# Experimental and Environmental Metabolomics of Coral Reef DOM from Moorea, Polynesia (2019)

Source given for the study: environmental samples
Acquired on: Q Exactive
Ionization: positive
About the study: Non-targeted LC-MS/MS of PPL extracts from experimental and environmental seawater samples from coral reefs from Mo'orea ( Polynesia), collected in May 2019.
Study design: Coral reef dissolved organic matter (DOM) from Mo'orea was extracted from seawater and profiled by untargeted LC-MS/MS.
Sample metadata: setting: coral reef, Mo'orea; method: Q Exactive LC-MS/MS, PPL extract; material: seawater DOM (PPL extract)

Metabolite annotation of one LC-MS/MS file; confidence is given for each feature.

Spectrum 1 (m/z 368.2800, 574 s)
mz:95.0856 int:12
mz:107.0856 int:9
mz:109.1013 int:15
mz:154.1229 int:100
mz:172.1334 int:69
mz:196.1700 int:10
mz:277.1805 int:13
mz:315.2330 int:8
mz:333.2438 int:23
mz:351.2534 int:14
Composition C21H38NO4+; not identified further. (p = 1.00).
Annotated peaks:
m/z 95.0856 C7H11+
m/z 107.0856 C8H11+
m/z 109.1013 C8H13+
m/z 154.1229 C9H16NO+
m/z 172.1334 C9H18NO2+ (C12H20O2 lost)
m/z 196.1700 C12H22NO+ (C9H16O3 lost)
m/z 315.2330 C21H31O2+ (2 H2O + NH3 lost)
m/z 333.2438 C21H33O3+ (H2O + NH3 lost)
m/z 351.2534 C21H35O4+ (NH3 lost)

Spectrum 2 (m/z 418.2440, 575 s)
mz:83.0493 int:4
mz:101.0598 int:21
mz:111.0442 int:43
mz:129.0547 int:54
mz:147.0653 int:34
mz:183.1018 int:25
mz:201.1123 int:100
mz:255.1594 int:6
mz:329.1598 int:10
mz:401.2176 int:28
Tentative: (AA-BD)2 cylic (C20H32O8, [M+NH4]+), O=C1CCCCC(=O)OCCCCOC(=O)CCCCC(=O)OCCCCO1, or a close isomer.
Annotated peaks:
m/z 83.0493 C5H7O+
m/z 101.0598 C5H9O2+
m/z 111.0442 C6H7O2+
m/z 129.0547 C6H9O3+
m/z 147.0653 C6H11O4+
m/z 183.1018 C10H15O3+
m/z 201.1123 C10H17O4+
m/z 255.1594 C14H23O4+ (C6H13NO4 lost)
m/z 401.2176 C20H33O8+ (NH3 lost)

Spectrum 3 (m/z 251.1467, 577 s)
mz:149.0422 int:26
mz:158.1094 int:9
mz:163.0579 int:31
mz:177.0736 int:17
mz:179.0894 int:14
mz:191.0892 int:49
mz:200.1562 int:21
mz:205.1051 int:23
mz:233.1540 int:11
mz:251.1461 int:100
Ion formula probably C15H23OS+. (p = 0.76).
Annotated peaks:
m/z 149.0422 C9H9S+ (C6H14O lost)
m/z 158.1094 C12H14+•
m/z 163.0579 C10H11S+ (C5H12O lost)
m/z 177.0736 C11H13S+ (C4H10O lost)
m/z 179.0894 C11H15S+ (C4H8O lost)
m/z 191.0892 C12H15S+ (C3H8O lost)
m/z 200.1562 C15H20+•
m/z 205.1051 C13H17S+ (C2H6O lost)
m/z 251.1461 C15H23OS+ precursor

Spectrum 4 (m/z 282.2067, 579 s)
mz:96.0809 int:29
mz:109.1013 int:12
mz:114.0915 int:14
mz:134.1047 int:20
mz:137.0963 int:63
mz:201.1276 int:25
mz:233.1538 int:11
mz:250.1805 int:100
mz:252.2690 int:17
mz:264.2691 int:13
Composition C16H28NO3+; not identified further. (p = 0.99).
Annotated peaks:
m/z 96.0809 C6H10N+ (C10H18O3 lost)
m/z 109.1013 C8H13+ (C8H15NO3 lost)
m/z 114.0915 C6H12NO+ (C10H16O2 lost)
m/z 137.0963 C9H13O+ (C7H15NO2 lost)
m/z 201.1276 C14H17O+ (C2H11NO2 lost)
m/z 233.1538 C15H21O2+ (CH7NO lost)
m/z 250.1805 C15H24NO2+ (CH4O lost)

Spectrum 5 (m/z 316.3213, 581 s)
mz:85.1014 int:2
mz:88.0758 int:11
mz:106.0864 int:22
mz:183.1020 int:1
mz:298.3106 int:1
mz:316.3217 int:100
Composition C19H42NO2+; not identified further. (p = 1.00).
Annotated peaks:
m/z 85.1014 C6H13+
m/z 298.3106 C19H40NO+ (H2O lost)
m/z 316.3217 C19H42NO2+ precursor

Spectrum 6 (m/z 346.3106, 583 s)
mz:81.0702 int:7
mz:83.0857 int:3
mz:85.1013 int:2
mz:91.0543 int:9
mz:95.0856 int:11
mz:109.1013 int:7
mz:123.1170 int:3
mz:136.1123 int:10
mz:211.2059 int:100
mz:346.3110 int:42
Ion C23H40NO+, likely [M]+ of C23H40NO; structure open. Likely class: Benzene and substituted derivatives. (p = 0.98).
Candidates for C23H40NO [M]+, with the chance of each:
CCCCCCCCCCC(=O)CCC[N+](C)(C)Cc1ccccc1 (in silico) 17%
not listed 83%
Annotated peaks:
m/z 81.0702 C6H9+
m/z 91.0543 C7H7+
m/z 95.0856 C7H11+
m/z 109.1013 C8H13+
m/z 136.1123 C9H14N+
m/z 211.2059 C14H27O+ (C9H13N lost)
m/z 346.3110 C23H40NO+ precursor

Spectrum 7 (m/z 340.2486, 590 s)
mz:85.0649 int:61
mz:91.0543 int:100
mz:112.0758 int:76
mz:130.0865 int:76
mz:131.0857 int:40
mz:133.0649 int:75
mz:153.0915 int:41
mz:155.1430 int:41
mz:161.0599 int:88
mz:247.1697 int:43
Composition C19H34NO4+; not identified further. (p = 0.97).
Annotated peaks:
m/z 85.0649 C5H9O+
m/z 91.0543 C7H7+
m/z 131.0857 C10H11+
m/z 133.0649 C9H9O+
m/z 153.0915 C9H13O2+ (C10H21NO2 lost)
m/z 155.1430 C10H19O+ (C9H15NO3 lost)
m/z 161.0599 C10H9O2+ (C9H25NO2 lost)
m/z 247.1697 C16H23O2+ (C3H11NO2 lost)

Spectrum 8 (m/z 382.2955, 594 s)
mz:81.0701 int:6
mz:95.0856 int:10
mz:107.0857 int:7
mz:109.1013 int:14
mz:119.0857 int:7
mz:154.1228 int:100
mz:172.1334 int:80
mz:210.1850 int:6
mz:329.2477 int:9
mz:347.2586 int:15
Composition C22H40NO4+; not identified further. (p = 0.99).
Annotated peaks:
m/z 81.0701 C6H9+
m/z 95.0856 C7H11+
m/z 107.0857 C8H11+
m/z 109.1013 C8H13+
m/z 119.0857 C9H11+
m/z 154.1228 C9H16NO+
m/z 172.1334 C9H18NO2+
m/z 210.1850 C13H24NO+ (C9H16O3 lost)
m/z 329.2477 C22H33O2+ (2 H2O + NH3 lost)
m/z 347.2586 C22H35O3+ (H2O + NH3 lost)

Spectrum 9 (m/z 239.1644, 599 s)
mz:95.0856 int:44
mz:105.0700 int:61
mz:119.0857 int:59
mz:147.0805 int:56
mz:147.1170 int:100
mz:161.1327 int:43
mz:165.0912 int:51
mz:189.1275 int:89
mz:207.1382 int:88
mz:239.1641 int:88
Composition C14H23O3+; not identified further. (p = 1.00).
Annotated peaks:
m/z 95.0856 C7H11+ (C7H12O3 lost)
m/z 105.0700 C8H9+ (C6H14O3 lost)
m/z 119.0857 C9H11+ (C5H12O3 lost)
m/z 147.1170 C11H15+ (C3H8O3 lost)
m/z 161.1327 C12H17+ (C2H6O3 lost)
m/z 165.0912 C10H13O2+ (C4H10O lost)
m/z 189.1275 C13H17O+ (CH6O2 lost)
m/z 207.1382 C13H19O2+ (CH4O lost)
m/z 239.1641 C14H23O3+ precursor

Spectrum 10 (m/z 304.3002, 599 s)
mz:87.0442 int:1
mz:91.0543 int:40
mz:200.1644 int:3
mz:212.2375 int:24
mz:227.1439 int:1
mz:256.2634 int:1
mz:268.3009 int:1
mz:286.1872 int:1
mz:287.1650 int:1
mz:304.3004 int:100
Benzododecinium, CCCCCCCCCCCC[N+](C)(C)Cc1ccccc1 or a close isomer (C21H38N, [M]+). (p = 0.96).
Candidates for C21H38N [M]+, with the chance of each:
Benzododecinium, CCCCCCCCCCCC[N+](C)(C)Cc1ccccc1 96%
not listed 4%
Annotated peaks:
m/z 91.0543 C7H7+
m/z 212.2375 C14H30N+ (C7H8 lost)
m/z 304.3004 C21H38N+ precursor

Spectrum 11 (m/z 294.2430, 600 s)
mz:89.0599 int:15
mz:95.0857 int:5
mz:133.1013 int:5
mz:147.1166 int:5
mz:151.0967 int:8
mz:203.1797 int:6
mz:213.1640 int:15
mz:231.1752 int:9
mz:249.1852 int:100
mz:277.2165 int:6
Composition C18H32NO2+; not identified further. (p = 1.00).
Annotated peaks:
m/z 95.0857 C7H11+ (C11H21NO2 lost)
m/z 133.1013 C10H13+ (C8H19NO2 lost)
m/z 147.1166 C11H15+ (C7H17NO2 lost)
m/z 203.1797 C15H23+ (C3H9NO2 lost)
m/z 213.1640 C16H21+ (C2H11NO2 lost)
m/z 231.1752 C16H23O+ (C2H9NO lost)
m/z 249.1852 C16H25O2+ (C2H7N lost)
m/z 277.2165 C18H29O2+ (NH3 lost)

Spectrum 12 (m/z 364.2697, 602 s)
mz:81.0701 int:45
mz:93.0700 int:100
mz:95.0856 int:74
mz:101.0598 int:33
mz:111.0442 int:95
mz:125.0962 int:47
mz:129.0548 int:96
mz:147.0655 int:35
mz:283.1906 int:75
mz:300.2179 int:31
Composition C18H38NO6+; not identified further. Likely class: Fatty Acyls. (p = 0.98).
Annotated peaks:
m/z 81.0701 C6H9+
m/z 93.0700 C7H9+
m/z 95.0856 C7H11+
m/z 101.0598 C5H9O2+
m/z 111.0442 C6H7O2+
m/z 125.0962 C8H13O+
m/z 129.0548 C6H9O3+
m/z 147.0655 C6H11O4+
m/z 283.1906 C16H27O4+ (C2H11NO2 lost)
m/z 300.2179 C16H30NO4+ (C2H8O2 lost)

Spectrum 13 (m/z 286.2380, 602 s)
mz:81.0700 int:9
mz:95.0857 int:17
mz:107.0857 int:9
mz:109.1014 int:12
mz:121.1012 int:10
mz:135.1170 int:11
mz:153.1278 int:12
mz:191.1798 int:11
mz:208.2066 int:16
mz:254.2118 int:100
Ion C16H32NO3+, likely [M+H]+ of C16H31NO3; structure open. (p = 0.96).
Annotated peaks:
m/z 81.0700 C6H9+
m/z 95.0857 C7H11+ (C9H21NO3 lost)
m/z 107.0857 C8H11+ (C8H21NO3 lost)
m/z 109.1014 C8H13+ (C8H19NO3 lost)
m/z 121.1012 C9H13+ (C7H19NO3 lost)
m/z 135.1170 C10H15+ (C6H17NO3 lost)
m/z 153.1278 C10H17O+ (C6H15NO2 lost)
m/z 191.1798 C14H23+ (C2H9NO3 lost)
m/z 208.2066 C14H26N+ (C2H6O3 lost)
m/z 254.2118 C15H28NO2+ (CH4O lost)

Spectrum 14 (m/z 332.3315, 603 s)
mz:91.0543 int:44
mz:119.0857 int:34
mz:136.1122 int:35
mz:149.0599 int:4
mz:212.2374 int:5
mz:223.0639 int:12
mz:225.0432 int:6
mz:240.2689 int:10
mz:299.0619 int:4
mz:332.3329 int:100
Composition C23H42N+; not identified further. (p = 1.00).
Annotated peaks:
m/z 91.0543 C7H7+
m/z 119.0857 C9H11+
m/z 136.1122 C9H14N+ (C14H28 lost)
m/z 212.2374 C14H30N+ (C9H12 lost)
m/z 240.2689 C16H34N+ (C7H8 lost)
m/z 332.3329 C23H42N+ precursor

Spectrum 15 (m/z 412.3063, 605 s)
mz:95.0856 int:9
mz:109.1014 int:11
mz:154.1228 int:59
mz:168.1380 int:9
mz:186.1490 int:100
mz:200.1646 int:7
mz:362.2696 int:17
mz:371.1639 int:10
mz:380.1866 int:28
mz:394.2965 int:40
Ion C23H42NO5+, likely [M+H]+ of C23H41NO5; structure open. (p = 0.93).
Annotated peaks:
m/z 95.0856 C7H11+
m/z 109.1014 C8H13+
m/z 154.1228 C9H16NO+
m/z 168.1380 C10H18NO+
m/z 186.1490 C10H20NO2+
m/z 200.1646 C11H22NO2+
m/z 362.2696 C22H36NO3+ (CH6O2 lost)
m/z 394.2965 C23H40NO4+ (H2O lost)

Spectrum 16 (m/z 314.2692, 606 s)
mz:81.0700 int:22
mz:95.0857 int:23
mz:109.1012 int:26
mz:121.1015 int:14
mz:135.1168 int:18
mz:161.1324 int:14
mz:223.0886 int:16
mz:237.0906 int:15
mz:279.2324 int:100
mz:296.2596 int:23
Composition C18H36NO3+; not identified further. (p = 1.00).
Annotated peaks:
m/z 81.0700 C6H9+
m/z 95.0857 C7H11+
m/z 109.1012 C8H13+
m/z 121.1015 C9H13+ (C9H23NO3 lost)
m/z 135.1168 C10H15+ (C8H21NO3 lost)
m/z 161.1324 C12H17+ (C6H19NO3 lost)
m/z 279.2324 C18H31O2+ (H2O + NH3 lost)
m/z 296.2596 C18H34NO2+ (H2O lost)

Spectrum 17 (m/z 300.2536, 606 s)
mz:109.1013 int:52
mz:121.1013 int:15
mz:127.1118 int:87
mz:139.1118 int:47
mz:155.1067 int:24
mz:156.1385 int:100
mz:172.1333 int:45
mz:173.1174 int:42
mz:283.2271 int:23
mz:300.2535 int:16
Composition C17H34NO3+; not identified further. (p = 0.99).
Annotated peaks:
m/z 109.1013 C8H13+ (C9H21NO3 lost)
m/z 121.1013 C9H13+ (C8H21NO3 lost)
m/z 127.1118 C8H15O+ (C9H19NO2 lost)
m/z 139.1118 C9H15O+ (C8H19NO2 lost)
m/z 155.1067 C9H15O2+ (C8H19NO lost)
m/z 156.1385 C9H18NO+ (C8H16O2 lost)
m/z 172.1333 C9H18NO2+ (C8H16O lost)
m/z 173.1174 C9H17O3+ (C8H17N lost)
m/z 283.2271 C17H31O3+ (NH3 lost)
m/z 300.2535 C17H34NO3+ precursor

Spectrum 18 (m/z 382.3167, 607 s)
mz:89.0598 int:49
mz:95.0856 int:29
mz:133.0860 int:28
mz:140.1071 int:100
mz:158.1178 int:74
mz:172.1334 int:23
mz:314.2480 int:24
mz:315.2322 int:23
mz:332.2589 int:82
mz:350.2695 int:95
Composition C19H44NO6+; not identified further. (p = 1.00).
Annotated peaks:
m/z 89.0598 C4H9O2+
m/z 95.0856 C7H11+
m/z 133.0860 C6H13O3+
m/z 158.1178 C8H16NO2+
m/z 172.1334 C9H18NO2+

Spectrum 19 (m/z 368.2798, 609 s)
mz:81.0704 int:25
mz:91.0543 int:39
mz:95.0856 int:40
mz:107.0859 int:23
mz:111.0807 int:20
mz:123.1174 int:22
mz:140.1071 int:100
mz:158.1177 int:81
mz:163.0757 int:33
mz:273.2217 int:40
Composition C21H38NO4+; not identified further. (p = 0.97).
Annotated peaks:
m/z 81.0704 C6H9+
m/z 91.0543 C7H7+
m/z 95.0856 C7H11+
m/z 107.0859 C8H11+
m/z 111.0807 C7H11O+
m/z 123.1174 C9H15+
m/z 140.1071 C8H14NO+
m/z 158.1177 C8H16NO2+
m/z 163.0757 C10H11O2+
m/z 273.2217 C19H29O+ (C2H9NO3 lost)

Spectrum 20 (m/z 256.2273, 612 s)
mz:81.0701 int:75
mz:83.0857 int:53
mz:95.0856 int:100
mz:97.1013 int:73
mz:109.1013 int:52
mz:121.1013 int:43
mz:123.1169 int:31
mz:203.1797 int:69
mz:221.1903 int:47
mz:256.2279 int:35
Composition C15H30NO2+; not identified further. (p = 0.99).
Annotated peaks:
m/z 81.0701 C6H9+ (C9H21NO2 lost)
m/z 83.0857 C6H11+ (C9H19NO2 lost)
m/z 95.0856 C7H11+ (C8H19NO2 lost)
m/z 97.1013 C7H13+ (C8H17NO2 lost)
m/z 109.1013 C8H13+ (C7H17NO2 lost)
m/z 121.1013 C9H13+ (C6H17NO2 lost)
m/z 123.1169 C9H15+ (C6H15NO2 lost)
m/z 203.1797 C15H23+ (2 H2O + NH3 lost)
m/z 221.1903 C15H25O+ (H2O + NH3 lost)
m/z 256.2279 C15H30NO2+ precursor

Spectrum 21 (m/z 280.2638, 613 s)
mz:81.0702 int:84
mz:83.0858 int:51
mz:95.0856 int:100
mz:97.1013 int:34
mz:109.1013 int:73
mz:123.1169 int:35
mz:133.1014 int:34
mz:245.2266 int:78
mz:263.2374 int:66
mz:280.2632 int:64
Composition C18H34NO+; not identified further. Likely class: Fatty Acyls. (p = 0.99).
Annotated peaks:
m/z 81.0702 C6H9+ (C12H25NO lost)
m/z 83.0858 C6H11+ (C12H23NO lost)
m/z 95.0856 C7H11+ (C11H23NO lost)
m/z 97.1013 C7H13+ (C11H21NO lost)
m/z 109.1013 C8H13+ (C10H21NO lost)
m/z 123.1169 C9H15+ (C9H19NO lost)
m/z 133.1014 C10H13+ (C8H21NO lost)
m/z 245.2266 C18H29+ (H2O + NH3 lost)
m/z 263.2374 C18H31O+ (NH3 lost)
m/z 280.2632 C18H34NO+ precursor

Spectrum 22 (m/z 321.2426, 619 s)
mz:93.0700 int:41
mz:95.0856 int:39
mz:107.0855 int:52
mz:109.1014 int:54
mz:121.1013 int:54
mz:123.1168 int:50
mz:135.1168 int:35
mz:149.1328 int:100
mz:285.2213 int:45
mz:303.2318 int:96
Ion C20H33O3+, likely [M+H]+ of C20H32O3; structure open. Likely class: Prenol lipids. (p = 0.83).
Annotated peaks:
m/z 93.0700 C7H9+
m/z 95.0856 C7H11+
m/z 107.0855 C8H11+
m/z 109.1014 C8H13+
m/z 121.1013 C9H13+
m/z 123.1168 C9H15+ (C11H18O3 lost)
m/z 135.1168 C10H15+ (C10H18O3 lost)
m/z 149.1328 C11H17+ (C9H16O3 lost)
m/z 285.2213 C20H29O+ (2 H2O lost)
m/z 303.2318 C20H31O2+ (H2O lost)

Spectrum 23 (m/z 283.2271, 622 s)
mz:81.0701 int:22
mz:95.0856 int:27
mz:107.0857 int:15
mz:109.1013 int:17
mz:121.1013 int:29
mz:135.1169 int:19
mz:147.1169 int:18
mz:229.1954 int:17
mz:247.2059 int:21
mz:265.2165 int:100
Level 3: related to FA 18:2;O, with -CH2 (-14.0157 Da). That gives C17H30O3 ([M+H]+). Probably one CH2 fewer (demethylated form or lower homolog); the site is not known. The link is tentative.
Annotated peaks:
m/z 81.0701 C6H9+
m/z 95.0856 C7H11+ (C10H20O3 lost)
m/z 107.0857 C8H11+ (C9H20O3 lost)
m/z 109.1013 C8H13+ (C9H18O3 lost)
m/z 121.1013 C9H13+ (C8H18O3 lost)
m/z 135.1169 C10H15+ (C7H16O3 lost)
m/z 147.1169 C11H15+ (C6H16O3 lost)
m/z 229.1954 C17H25+ (3 H2O lost)
m/z 247.2059 C17H27O+ (2 H2O lost)
m/z 265.2165 C17H29O2+ (H2O lost)

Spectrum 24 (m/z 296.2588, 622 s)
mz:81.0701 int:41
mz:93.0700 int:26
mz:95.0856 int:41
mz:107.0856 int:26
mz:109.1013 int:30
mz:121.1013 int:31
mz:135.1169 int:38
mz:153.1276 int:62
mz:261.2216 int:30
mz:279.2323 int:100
Composition C18H34NO2+; not identified further. (p = 1.00).
Annotated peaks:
m/z 81.0701 C6H9+
m/z 93.0700 C7H9+
m/z 95.0856 C7H11+
m/z 107.0856 C8H11+ (C10H23NO2 lost)
m/z 109.1013 C8H13+ (C10H21NO2 lost)
m/z 121.1013 C9H13+ (C9H21NO2 lost)
m/z 135.1169 C10H15+ (C8H19NO2 lost)
m/z 153.1276 C10H17O+ (C8H17NO lost)
m/z 261.2216 C18H29O+ (H2O + NH3 lost)
m/z 279.2323 C18H31O2+ (NH3 lost)

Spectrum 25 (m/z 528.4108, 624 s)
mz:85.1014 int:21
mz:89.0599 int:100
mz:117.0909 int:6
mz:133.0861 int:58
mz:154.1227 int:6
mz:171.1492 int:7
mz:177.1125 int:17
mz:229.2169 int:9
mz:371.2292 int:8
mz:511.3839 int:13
Ion C26H58NO9+, likely [M+NH4]+ of C26H54O9; structure open. (p = 0.99).
Candidates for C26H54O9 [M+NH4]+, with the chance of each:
CCCCCCCCCCOCCOCCOCCOCCOCCOCCOCCOCCO 46%
CC(C)CCCCCCCOCCOCCOCCOCCOCCOCCOCCOCCO 5%
not listed 49%
Annotated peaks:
m/z 85.1014 C6H13+
m/z 89.0599 C4H9O2+
m/z 117.0909 C6H13O2+
m/z 133.0861 C6H13O3+
m/z 154.1227 C9H16NO+
m/z 177.1125 C8H17O4+
m/z 229.2169 C14H29O2+
m/z 371.2292 C16H35O9+ (C10H23N lost)
m/z 511.3839 C26H55O9+ (NH3 lost)

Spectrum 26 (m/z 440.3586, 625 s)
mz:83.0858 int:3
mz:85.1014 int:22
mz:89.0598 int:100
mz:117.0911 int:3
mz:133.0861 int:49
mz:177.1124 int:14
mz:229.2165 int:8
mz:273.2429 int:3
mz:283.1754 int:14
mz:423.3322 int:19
Ion C22H50NO7+, likely [M+NH4]+ of C22H46O7; structure open. (p = 1.00).
Candidates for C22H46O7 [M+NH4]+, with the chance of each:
CCCCCCCCCCOCCOCCOCCOCCOCCOCCO 45%
CC(C)CCCCCCCOCCOCCOCCOCCOCCOCCO 6%
not listed 49%
Annotated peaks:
m/z 85.1014 C6H13+
m/z 89.0598 C4H9O2+
m/z 133.0861 C6H13O3+
m/z 177.1124 C8H17O4+
m/z 229.2165 C14H29O2+
m/z 283.1754 C12H27O7+ (C10H23N lost)
m/z 423.3322 C22H47O7+ (NH3 lost)

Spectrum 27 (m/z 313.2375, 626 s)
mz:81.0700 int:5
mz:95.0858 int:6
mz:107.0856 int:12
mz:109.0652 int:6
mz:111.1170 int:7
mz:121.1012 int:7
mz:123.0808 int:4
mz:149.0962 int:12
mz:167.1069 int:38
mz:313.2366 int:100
Composition C18H33O4+; not identified further. (p = 1.00).
Annotated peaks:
m/z 81.0700 C6H9+
m/z 95.0858 C7H11+
m/z 107.0856 C8H11+
m/z 109.0652 C7H9O+
m/z 111.1170 C8H15+
m/z 121.1012 C9H13+ (C9H20O4 lost)
m/z 123.0808 C8H11O+ (C10H22O3 lost)
m/z 149.0962 C10H13O+ (C8H20O3 lost)
m/z 167.1069 C10H15O2+ (C8H18O2 lost)
m/z 313.2366 C18H33O4+ precursor

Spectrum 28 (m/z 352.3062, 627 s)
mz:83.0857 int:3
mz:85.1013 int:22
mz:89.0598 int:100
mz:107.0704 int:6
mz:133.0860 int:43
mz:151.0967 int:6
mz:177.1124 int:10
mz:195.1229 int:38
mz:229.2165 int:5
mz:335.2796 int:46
Ion C18H42NO5+, likely [M+NH4]+ of C18H38O5; structure open. Likely class: Organooxygen compounds. (p = 0.99).
Candidates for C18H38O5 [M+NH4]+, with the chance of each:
2-[2-[2-(2-decoxyethoxy)ethoxy]ethoxy]ethanol, CCCCCCCCCCOCCOCCOCCOCCO 37%
2-[2-[2-[2-(8-methylnonoxy)ethoxy]ethoxy]ethoxy]ethanol, CC(C)CCCCCCCOCCOCCOCCOCCO 5%
not listed 58%
Annotated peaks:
m/z 85.1013 C6H13+
m/z 107.0704 C4H11O3+
m/z 151.0967 C6H15O4+
m/z 195.1229 C8H19O5+ (C10H23N lost)
m/z 335.2796 C18H39O5+ (NH3 lost)

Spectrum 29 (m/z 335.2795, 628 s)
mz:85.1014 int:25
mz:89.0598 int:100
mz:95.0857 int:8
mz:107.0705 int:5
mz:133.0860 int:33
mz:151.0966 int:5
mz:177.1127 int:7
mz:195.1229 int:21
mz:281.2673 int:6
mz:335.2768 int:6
Ion C18H39O5+, likely [M+H]+ of C18H38O5; structure open. (p = 0.98).
Candidates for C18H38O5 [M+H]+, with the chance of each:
2-[2-[2-(2-decoxyethoxy)ethoxy]ethoxy]ethanol, CCCCCCCCCCOCCOCCOCCOCCO 30%
2-[2-[2-[2-(3-methylnonoxy)ethoxy]ethoxy]ethoxy]ethanol, CCCCCCC(C)CCOCCOCCOCCOCCO 7%
2-[2-[2-[2-(8-methylnonoxy)ethoxy]ethoxy]ethoxy]ethanol, CC(C)CCCCCCCOCCOCCOCCOCCO 6%
2-[2-[2-[2-(7-methylnonoxy)ethoxy]ethoxy]ethoxy]ethanol, CCC(C)CCCCCCOCCOCCOCCOCCO 3%
not listed 54%
Annotated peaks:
m/z 85.1014 C6H13+
m/z 95.0857 C7H11+
m/z 107.0705 C4H11O3+
m/z 151.0966 C6H15O4+ (C12H24O lost)
m/z 195.1229 C8H19O5+ (C10H20 lost)
m/z 335.2768 C18H39O5+ precursor

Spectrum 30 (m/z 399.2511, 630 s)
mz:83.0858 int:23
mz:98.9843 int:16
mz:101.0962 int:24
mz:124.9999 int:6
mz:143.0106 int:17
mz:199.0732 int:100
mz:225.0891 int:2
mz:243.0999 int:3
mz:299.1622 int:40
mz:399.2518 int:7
[M+H]+, C18H39O7P, CCCCOCCOP(=O)(OCCOCCCC)OCCOCCCC, Tri(butoxyethyl)phosphate [level 2].
Annotated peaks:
m/z 83.0858 C6H11+
m/z 98.9843 H4O4P+
m/z 101.0962 C6H13O+ (*CCOCCCC)
m/z 124.9999 C2H6O4P+
m/z 143.0106 C2H8O5P+
m/z 199.0732 C6H16O5P+
m/z 225.0891 C8H18O5P+ (C10H22O2 lost)
m/z 243.0999 C8H20O6P+ (C10H20O lost)
m/z 299.1622 C12H28O6P+ (*OP(=O)(OCCOCCCC)OCCOCCCC)
m/z 399.2518 C18H40O7P+ precursor

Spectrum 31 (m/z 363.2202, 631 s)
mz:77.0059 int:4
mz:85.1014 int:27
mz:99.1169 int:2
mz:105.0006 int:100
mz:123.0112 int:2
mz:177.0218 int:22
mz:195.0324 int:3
Ion C18H35O5S+, likely [M+H]+ of C18H34O5S; structure open. (p = 0.98).
Candidates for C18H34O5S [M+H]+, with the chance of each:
CCCCCCCCCCCCOC(=O)CCS(=O)CCC(=O)O (in silico) 12%
not listed 88%
Annotated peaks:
m/z 85.1014 C6H13+
m/z 105.0006 C3H5O2S+
m/z 177.0218 C6H9O4S+ (C12H26O lost)

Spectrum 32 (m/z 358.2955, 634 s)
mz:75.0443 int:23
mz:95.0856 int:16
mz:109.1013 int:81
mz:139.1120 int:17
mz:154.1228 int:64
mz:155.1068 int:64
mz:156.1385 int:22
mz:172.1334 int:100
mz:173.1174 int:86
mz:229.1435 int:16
Composition C20H40NO4+; not identified further. (p = 0.93).
Annotated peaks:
m/z 75.0443 C3H7O2+
m/z 95.0856 C7H11+
m/z 109.1013 C8H13+
m/z 139.1120 C9H15O+
m/z 154.1228 C9H16NO+
m/z 155.1068 C9H15O2+
m/z 156.1385 C9H18NO+
m/z 172.1334 C9H18NO2+ (C11H22O2 lost)
m/z 173.1174 C9H17O3+ (C11H23NO lost)
m/z 229.1435 C12H21O4+ (C8H19N lost)

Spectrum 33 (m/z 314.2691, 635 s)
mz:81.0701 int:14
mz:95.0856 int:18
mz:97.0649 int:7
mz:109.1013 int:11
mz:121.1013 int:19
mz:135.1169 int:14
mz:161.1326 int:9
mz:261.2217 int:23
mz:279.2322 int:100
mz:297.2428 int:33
Composition C18H36NO3+; not identified further. (p = 1.00).
Annotated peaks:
m/z 81.0701 C6H9+
m/z 95.0856 C7H11+
m/z 97.0649 C6H9O+
m/z 109.1013 C8H13+
m/z 121.1013 C9H13+ (C9H23NO3 lost)
m/z 135.1169 C10H15+ (C8H21NO3 lost)
m/z 161.1326 C12H17+ (C6H19NO3 lost)
m/z 261.2217 C18H29O+ (2 H2O + NH3 lost)
m/z 279.2322 C18H31O2+ (H2O + NH3 lost)
m/z 297.2428 C18H33O3+ (NH3 lost)

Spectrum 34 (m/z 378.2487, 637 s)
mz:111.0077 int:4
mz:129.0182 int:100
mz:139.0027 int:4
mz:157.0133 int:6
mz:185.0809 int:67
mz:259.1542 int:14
Neutral formula C18H32O7 ([M+NH4]+); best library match Tributyl citrate, SMILES CCCCOC(=O)CC(O)(CC(=O)OCCCC)C(=O)OCCCC.
Annotated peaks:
m/z 111.0077 C5H3O3+
m/z 129.0182 C5H5O4+
m/z 157.0133 C6H5O5+
m/z 185.0809 C9H13O4+ (C9H23NO3 lost)
m/z 259.1542 C13H23O5+ (C5H13NO2 lost)

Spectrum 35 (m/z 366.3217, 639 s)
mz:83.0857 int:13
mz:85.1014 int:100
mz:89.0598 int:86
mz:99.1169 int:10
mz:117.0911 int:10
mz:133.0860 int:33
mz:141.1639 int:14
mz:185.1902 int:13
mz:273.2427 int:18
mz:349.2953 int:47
Ion C19H44NO5+, likely [M+NH4]+ of C19H40O5; structure open. Likely class: Organooxygen compounds. (p = 0.99).
Annotated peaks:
m/z 83.0857 C6H11+
m/z 85.1014 C6H13+
m/z 99.1169 C7H15+
m/z 117.0911 C6H13O2+
m/z 141.1639 C10H21+
m/z 185.1902 C12H25O+ (C7H19NO4 lost)
m/z 273.2427 C16H33O3+ (C3H11NO2 lost)
m/z 349.2953 C19H41O5+ (NH3 lost)

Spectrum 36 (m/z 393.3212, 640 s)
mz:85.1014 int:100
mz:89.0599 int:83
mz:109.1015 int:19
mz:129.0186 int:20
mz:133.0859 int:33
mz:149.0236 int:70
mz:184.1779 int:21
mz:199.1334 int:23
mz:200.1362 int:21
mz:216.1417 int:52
Ion C21H45O6+, likely [M+H]+ of C21H44O6; structure open. (p = 0.91).
Annotated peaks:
m/z 85.1014 C6H13+
m/z 109.1015 C8H13+
m/z 199.1334 C11H19O3+ (C10H26O3 lost)

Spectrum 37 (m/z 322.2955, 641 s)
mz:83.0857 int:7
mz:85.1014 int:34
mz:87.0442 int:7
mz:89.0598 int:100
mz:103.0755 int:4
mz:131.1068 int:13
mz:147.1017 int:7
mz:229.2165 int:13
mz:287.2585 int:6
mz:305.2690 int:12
Ion C17H40NO4+, likely [M+NH4]+ of C17H36O4; structure open. Likely class: Organooxygen compounds. (p = 0.99).
Candidates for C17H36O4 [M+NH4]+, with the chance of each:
CCCCCCCCCCOCCOCCOCC(C)O (in silico) 16%
not listed 84%
Annotated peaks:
m/z 83.0857 C6H11+
m/z 85.1014 C6H13+
m/z 87.0442 C4H7O2+
m/z 103.0755 C5H11O2+
m/z 131.1068 C7H15O2+ (C10H25NO2 lost)
m/z 147.1017 C7H15O3+ (C10H25NO lost)
m/z 229.2165 C14H29O2+ (C3H11NO2 lost)
m/z 287.2585 C17H35O3+ (H2O + NH3 lost)
m/z 305.2690 C17H37O4+ (NH3 lost)

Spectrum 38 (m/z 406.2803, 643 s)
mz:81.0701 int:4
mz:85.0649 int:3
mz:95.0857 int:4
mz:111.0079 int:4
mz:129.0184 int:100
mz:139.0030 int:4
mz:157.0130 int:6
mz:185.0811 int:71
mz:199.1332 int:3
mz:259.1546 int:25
Ion C20H40NO7+, likely [M+NH4]+ of C20H36O7; structure open. (p = 0.98).
Candidates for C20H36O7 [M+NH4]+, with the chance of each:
CCCCCCOC(=O)C(O)(CC(=O)OCCCC)CC(=O)OCCCC 28%
CCCCCCOC(=O)CC(O)(CC(=O)OCCCC)C(=O)OCCCC (in silico) 15%
tributyl 2-ethoxypropane-1,2,3-tricarboxylate, CCCCOC(=O)CC(CC(=O)OCCCC)(OCC)C(=O)OCCCC 4%
not listed 53%
Annotated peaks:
m/z 95.0857 C7H11+
m/z 129.0184 C5H5O4+
m/z 157.0130 C6H5O5+
m/z 185.0811 C9H13O4+
m/z 259.1546 C13H23O5+ (C7H17NO2 lost)
